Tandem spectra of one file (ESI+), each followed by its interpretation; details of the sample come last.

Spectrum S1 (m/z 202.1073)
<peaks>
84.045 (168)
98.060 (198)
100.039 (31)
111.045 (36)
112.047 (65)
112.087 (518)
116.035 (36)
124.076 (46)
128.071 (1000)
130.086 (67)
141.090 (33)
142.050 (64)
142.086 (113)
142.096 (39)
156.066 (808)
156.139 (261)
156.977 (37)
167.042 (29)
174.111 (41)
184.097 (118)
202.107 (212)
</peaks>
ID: Ion C9H16NO4+, likely [M+H]+ of C9H15NO4; structure open. Class: Carboxylic acids and derivatives. (p = 0.95). RT = 178 s.
Peak formulas, by exact mass: 202.107: precursor | 184.097: C9H14NO3+ (loss of H2O) | 156.066: C7H10NO3+ (loss of C2H6O) | 142.086: C7H12NO2+ (loss of C2H4O2) | 142.050: C6H8NO3+ (loss of C3H8O) | 130.086: C6H12NO2+ (loss of C3H4O2) | 128.071: C6H10NO2+ (loss of C3H6O2) | 124.076: C7H10NO+ (loss of C2H6O3) | 98.060: C5H8NO+ | 84.045: C4H6NO+

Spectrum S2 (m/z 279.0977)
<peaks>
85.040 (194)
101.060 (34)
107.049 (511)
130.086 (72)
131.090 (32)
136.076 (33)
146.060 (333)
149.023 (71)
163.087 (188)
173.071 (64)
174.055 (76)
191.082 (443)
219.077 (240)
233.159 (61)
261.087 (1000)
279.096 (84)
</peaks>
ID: Ion C13H15N2O5+, likely [M+H]+ of C13H14N2O5; structure open. Class: Carboxylic acids and derivatives. (p = 0.98). RT = 159 s.
Candidates for C13H14N2O5 [M+H]+, with the chance of each: O=C(O)CC1NC(=O)C(Cc2ccc(O)cc2)NC1=O (in silico): 19% | not listed: 81%
Peak formulas, by exact mass: 279.096: precursor | 261.087: C13H13N2O4+ (loss of H2O) | 219.077: C11H11N2O3+ (loss of C2H4O2) | 191.082: C10H11N2O2+ (loss of C3H4O3) | 174.055: C10H8NO2+ | 173.071: C10H9N2O+ | 163.087: C9H11N2O+ | 149.023: C8H5O3+ | 146.060: C9H8NO+ | 107.049: C7H7O+ | 85.040: C3H5N2O+

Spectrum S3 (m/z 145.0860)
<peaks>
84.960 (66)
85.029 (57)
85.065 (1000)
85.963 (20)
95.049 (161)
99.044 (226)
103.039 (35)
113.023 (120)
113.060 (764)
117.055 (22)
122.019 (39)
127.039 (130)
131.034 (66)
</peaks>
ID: Ion C7H13O3+, likely [M+H]+ of C7H12O3; structure open. (p = 0.93). RT = 177 s.
Peak formulas, by exact mass: 113.060: C6H9O2+ (loss of CH4O) | 99.044: C5H7O2+ (loss of C2H6O) | 95.049: C6H7O+ (loss of CH6O2) | 85.065: C5H9O+ (loss of C2H4O2) | 85.029: C4H5O2+ (loss of C3H8O)

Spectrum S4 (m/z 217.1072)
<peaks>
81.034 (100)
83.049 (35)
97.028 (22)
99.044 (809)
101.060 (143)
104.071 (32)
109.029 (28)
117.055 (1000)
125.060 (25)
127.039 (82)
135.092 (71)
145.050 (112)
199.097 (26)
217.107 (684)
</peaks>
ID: The ion is C10H17O5+. (p = 0.98). RT = 182 s.
Peak formulas, by exact mass: 217.107: precursor | 145.050: C6H9O4+ (loss of C4H8O) | 127.039: C6H7O3+ (loss of C4H10O2) | 117.055: C5H9O3+ | 101.060: C5H9O2+ | 99.044: C5H7O2+ | 81.034: C5H5O+

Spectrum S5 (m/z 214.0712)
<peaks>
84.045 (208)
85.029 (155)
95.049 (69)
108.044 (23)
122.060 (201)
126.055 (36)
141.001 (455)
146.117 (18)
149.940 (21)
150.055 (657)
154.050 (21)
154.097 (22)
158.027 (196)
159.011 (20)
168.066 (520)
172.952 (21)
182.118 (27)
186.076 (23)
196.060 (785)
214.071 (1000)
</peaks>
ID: The ion is C9H12NO5+. Class: Carboxylic acids and derivatives. (p = 0.99). RT = 182 s.
Peak formulas, by exact mass: 214.071: precursor | 196.060: C9H10NO4+ (loss of H2O) | 168.066: C8H10NO3+ (loss of CH2O2) | 150.055: C8H8NO2+ (loss of CH2O2 + H2O) | 126.055: C6H8NO2+ (loss of C3H4O3) | 122.060: C7H8NO+ (loss of C2H4O4) | 95.049: C6H7O+ | 85.029: C4H5O2+ | 84.045: C4H6NO+

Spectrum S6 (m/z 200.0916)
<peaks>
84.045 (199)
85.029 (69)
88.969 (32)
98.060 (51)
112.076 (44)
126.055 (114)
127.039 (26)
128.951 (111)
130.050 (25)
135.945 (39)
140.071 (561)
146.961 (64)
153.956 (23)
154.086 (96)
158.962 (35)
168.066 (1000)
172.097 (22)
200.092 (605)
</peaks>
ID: The ion is C9H14NO4+. (p = 1.00). RT = 193 s.
Peak formulas, by exact mass: 200.092: precursor | 168.066: C8H10NO3+ (loss of CH4O) | 154.086: C8H12NO2+ (loss of CH2O2) | 140.071: C7H10NO2+ (loss of C2H4O2) | 126.055: C6H8NO2+ (loss of C3H6O2) | 112.076: C6H10NO+ (loss of C3H4O3) | 98.060: C5H8NO+ | 85.029: C4H5O2+ | 84.045: C4H6NO+

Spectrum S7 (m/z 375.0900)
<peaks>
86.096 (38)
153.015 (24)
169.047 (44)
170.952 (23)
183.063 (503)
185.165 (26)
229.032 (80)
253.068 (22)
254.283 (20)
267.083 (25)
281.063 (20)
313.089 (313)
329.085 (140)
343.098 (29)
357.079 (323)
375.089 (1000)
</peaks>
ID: Ion C13H20NaO11+, likely [M+Na]+ of C13H20O11; structure open. (p = 0.97). RT = 198 s.
Peak formulas, by exact mass: 375.089: precursor | 357.079: C13H18NaO10+ (loss of H2O) | 329.085: C12H18NaO9+ (loss of CH2O2) | 313.089: C12H18NaO8+ (loss of CH2O3) | 281.063: C11H14NaO7+ (loss of C2H6O4) | 267.083: C11H16NaO6+ | 253.068: C10H14NaO6+ | 229.032: C7H10NaO7+ | 183.063: C7H12NaO4+ | 169.047: C6H10NaO4+ | 153.015: C5H6NaO4+

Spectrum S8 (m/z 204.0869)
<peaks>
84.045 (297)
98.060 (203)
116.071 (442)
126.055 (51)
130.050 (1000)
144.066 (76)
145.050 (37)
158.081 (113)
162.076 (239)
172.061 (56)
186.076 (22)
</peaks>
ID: Ion C8H14NO5+, likely [M+H]+ of C8H13NO5; structure open. Class: Carboxylic acids and derivatives. (p = 0.99). RT = 172 s.
Peak formulas, by exact mass: 172.061: C7H10NO4+ (loss of CH4O) | 162.076: C6H12NO4+ (loss of C2H2O) | 158.081: C7H12NO3+ (loss of CH2O2) | 144.066: C6H10NO3+ (loss of C2H4O2) | 130.050: C5H8NO3+ (loss of C3H6O2) | 126.055: C6H8NO2+ (loss of C2H6O3) | 116.071: C5H10NO2+ (loss of C3H4O3) | 98.060: C5H8NO+ | 84.045: C4H6NO+

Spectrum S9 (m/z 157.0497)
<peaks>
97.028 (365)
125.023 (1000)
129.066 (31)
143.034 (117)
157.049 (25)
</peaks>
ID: Ion C7H9O4+, likely [M+H]+ of C7H8O4; structure open. (p = 0.97). RT = 175 s.
Peak formulas, by exact mass: 157.049: precursor | 143.034: C6H7O4+ (loss of CH2) | 125.023: C6H5O3+ (loss of CH4O) | 97.028: C5H5O2+ (loss of C2H4O2)

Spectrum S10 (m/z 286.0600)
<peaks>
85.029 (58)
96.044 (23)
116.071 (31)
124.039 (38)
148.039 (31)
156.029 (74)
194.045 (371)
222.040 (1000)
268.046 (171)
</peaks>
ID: Unassigned. RT = 169 s

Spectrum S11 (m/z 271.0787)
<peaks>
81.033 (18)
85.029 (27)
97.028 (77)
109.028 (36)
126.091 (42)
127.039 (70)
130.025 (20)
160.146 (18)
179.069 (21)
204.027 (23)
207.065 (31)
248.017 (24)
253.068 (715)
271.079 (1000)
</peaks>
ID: The ion is C10H16NaO7+. This ion alone may not settle the call. (p = 0.92). RT = 164 s.
Peak formulas, by exact mass: 271.079: precursor | 253.068: C10H14NaO6+ (loss of H2O) | 127.039: C6H7O3+ | 109.028: C6H5O2+ | 97.028: C5H5O2+

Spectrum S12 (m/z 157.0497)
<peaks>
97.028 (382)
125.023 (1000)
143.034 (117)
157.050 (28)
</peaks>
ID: Ion C7H9O4+, likely [M+H]+ of C7H8O4; structure open. (p = 0.97). RT = 198 s.
Peak formulas, by exact mass: 157.050: precursor | 143.034: C6H7O4+ (loss of CH2) | 125.023: C6H5O3+ (loss of CH4O) | 97.028: C5H5O2+ (loss of C2H4O2)

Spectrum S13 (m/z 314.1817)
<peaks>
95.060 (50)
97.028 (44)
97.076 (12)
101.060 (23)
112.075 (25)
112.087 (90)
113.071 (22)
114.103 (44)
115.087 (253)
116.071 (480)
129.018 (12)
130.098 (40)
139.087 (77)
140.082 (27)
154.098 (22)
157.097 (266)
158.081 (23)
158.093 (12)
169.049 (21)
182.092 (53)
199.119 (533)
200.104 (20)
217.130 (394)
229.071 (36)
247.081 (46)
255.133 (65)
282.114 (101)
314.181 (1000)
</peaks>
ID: Ion C13H24N5O4+, likely [M+H]+ of C13H23N5O4; structure open. Class: Polypeptides. (p = 0.97). RT = 192 s.
Candidates for C13H23N5O4 [M+H]+, with the chance of each: CC(=O)NC(CCCNC(=N)N)C(=O)N1CCCC1C(=O)O (in silico): 21% | not listed: 79%
Peak formulas, by exact mass: 314.181: precursor | 217.130: C8H17N4O3+ (loss of C5H7NO) | 199.119: C8H15N4O2+ | 182.092: C8H12N3O2+ | 169.049: C8H9O4+ | 158.081: C7H12NO3+ | 157.097: C7H13N2O2+ | 154.098: C7H12N3O+ | 140.082: C6H10N3O+ | 139.087: C7H11N2O+ | 130.098: C5H12N3O+ | 116.071: C5H10NO2+ | 115.087: C5H11N2O+ | 114.103: C5H12N3+ | 113.071: C5H9N2O+ | 112.087: C5H10N3+ | 112.075: C6H10NO+ | 101.060: C5H9O2+ | 97.028: C5H5O2+ | 95.060: C5H7N2+

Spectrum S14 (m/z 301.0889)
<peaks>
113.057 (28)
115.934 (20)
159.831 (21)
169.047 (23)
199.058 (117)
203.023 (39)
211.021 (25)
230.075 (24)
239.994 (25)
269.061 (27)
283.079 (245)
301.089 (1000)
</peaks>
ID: Ion C11H18NaO8+, likely [M+Na]+ of C11H18O8; structure open. (p = 0.95). RT = 157 s.
Peak formulas, by exact mass: 301.089: precursor | 283.079: C11H16NaO7+ (loss of H2O) | 211.021: C7H8NaO6+ (loss of C4H10O2) | 199.058: C7H12NaO5+ | 169.047: C6H10NaO4+ | 113.057: C4H10NaO2+

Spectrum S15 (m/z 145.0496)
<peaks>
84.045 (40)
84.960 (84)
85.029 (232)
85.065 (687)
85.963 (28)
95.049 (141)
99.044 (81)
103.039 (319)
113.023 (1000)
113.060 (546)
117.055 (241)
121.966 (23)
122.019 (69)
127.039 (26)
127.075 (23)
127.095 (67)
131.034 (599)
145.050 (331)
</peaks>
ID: The ion is C6H9O4+. (p = 1.00). RT = 159 s.
Peak formulas, by exact mass: 145.050: precursor | 131.034: C5H7O4+ (loss of CH2) | 117.055: C5H9O3+ (loss of CO) | 113.023: C5H5O3+ (loss of CH4O) | 103.039: C4H7O3+ (loss of C2H2O) | 99.044: C5H7O2+ (loss of CH2O2) | 85.029: C4H5O2+ (loss of C2H4O2)

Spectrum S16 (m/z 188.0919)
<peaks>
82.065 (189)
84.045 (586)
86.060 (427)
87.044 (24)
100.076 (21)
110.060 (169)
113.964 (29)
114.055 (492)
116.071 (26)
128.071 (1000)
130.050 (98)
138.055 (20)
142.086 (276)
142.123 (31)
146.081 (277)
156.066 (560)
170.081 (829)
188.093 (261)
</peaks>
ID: The ion is C8H14NO4+. (p = 1.00). RT = 184 s.
Peak formulas, by exact mass: 188.093: precursor | 170.081: C8H12NO3+ (loss of H2O) | 156.066: C7H10NO3+ (loss of CH4O) | 146.081: C6H12NO3+ (loss of C2H2O) | 142.086: C7H12NO2+ (loss of CH2O2) | 130.050: C5H8NO3+ (loss of C3H6O) | 128.071: C6H10NO2+ (loss of C2H4O2) | 114.055: C5H8NO2+ (loss of C3H6O2) | 110.060: C6H8NO+ (loss of C2H6O3) | 86.060: C4H8NO+ | 84.045: C4H6NO+ | 82.065: C5H8N+

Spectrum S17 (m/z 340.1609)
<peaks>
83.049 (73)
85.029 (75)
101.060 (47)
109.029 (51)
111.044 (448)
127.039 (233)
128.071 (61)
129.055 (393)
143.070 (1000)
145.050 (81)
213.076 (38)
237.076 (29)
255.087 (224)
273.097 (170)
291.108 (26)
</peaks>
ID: Ion C13H26NO9+, likely [M+NH4]+ of C13H22O9; structure open. (p = 0.96). RT = 185 s.
Peak formulas, by exact mass: 273.097: C12H17O7+ (loss of CH9NO2) | 255.087: C12H15O6+ (loss of CH11NO3) | 145.050: C6H9O4+ | 143.070: C7H11O3+ | 129.055: C6H9O3+ | 127.039: C6H7O3+ | 111.044: C6H7O2+ | 109.029: C6H5O2+ | 101.060: C5H9O2+ | 85.029: C4H5O2+ | 83.049: C5H7O+

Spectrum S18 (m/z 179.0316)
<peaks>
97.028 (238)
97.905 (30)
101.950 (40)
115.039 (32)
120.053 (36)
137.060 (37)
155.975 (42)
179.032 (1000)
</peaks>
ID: Ion C7H8NaO4+, likely [M+Na]+ of C7H8O4; structure open. This ion alone may not settle the call. (p = 0.90). RT = 183 s.
Peak formulas, by exact mass: 179.032: precursor | 115.039: C5H7O3+ (loss of C2HNaO) | 97.028: C5H5O2+ (loss of C2H3NaO2)

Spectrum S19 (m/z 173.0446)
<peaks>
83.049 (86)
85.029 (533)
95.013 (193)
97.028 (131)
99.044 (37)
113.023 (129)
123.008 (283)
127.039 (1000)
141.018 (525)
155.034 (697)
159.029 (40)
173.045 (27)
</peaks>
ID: The ion is C7H9O5+. (p = 1.00). RT = 169 s.
Peak formulas, by exact mass: 173.045: precursor | 159.029: C6H7O5+ (loss of CH2) | 155.034: C7H7O4+ (loss of H2O) | 141.018: C6H5O4+ (loss of CH4O) | 127.039: C6H7O3+ (loss of CH2O2) | 113.023: C5H5O3+ (loss of C2H4O2) | 97.028: C5H5O2+ (loss of C2H4O3) | 95.013: C5H3O2+ (loss of C2H6O3) | 85.029: C4H5O2+ (loss of C3H4O3) | 83.049: C5H7O+ (loss of C2H2O4)

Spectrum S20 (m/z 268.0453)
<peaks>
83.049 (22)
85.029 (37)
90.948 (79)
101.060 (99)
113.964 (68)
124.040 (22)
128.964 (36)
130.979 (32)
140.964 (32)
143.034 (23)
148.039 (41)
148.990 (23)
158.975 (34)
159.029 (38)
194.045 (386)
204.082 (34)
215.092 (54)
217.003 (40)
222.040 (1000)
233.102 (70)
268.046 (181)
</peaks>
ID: The ion is C11H10NO7+. (p = 0.95). RT = 162 s.
Peak formulas, by exact mass: 268.046: precursor | 222.040: C10H8NO5+ (loss of CH2O2) | 194.045: C9H8NO4+ (loss of C2H2O3) | 148.039: C8H6NO2+

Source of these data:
Organism: Serratia plymuthica
Acquired on: Q-Exactive
Preparation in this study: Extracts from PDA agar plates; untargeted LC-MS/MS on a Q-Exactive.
Treatment: monoculture
Medium: PDA agar
Dataset: Fusarium - Serratia Interaction
Keywords: Fusarium, Serratia, Microbial Interaction, Non-targted Metabolomics
Repository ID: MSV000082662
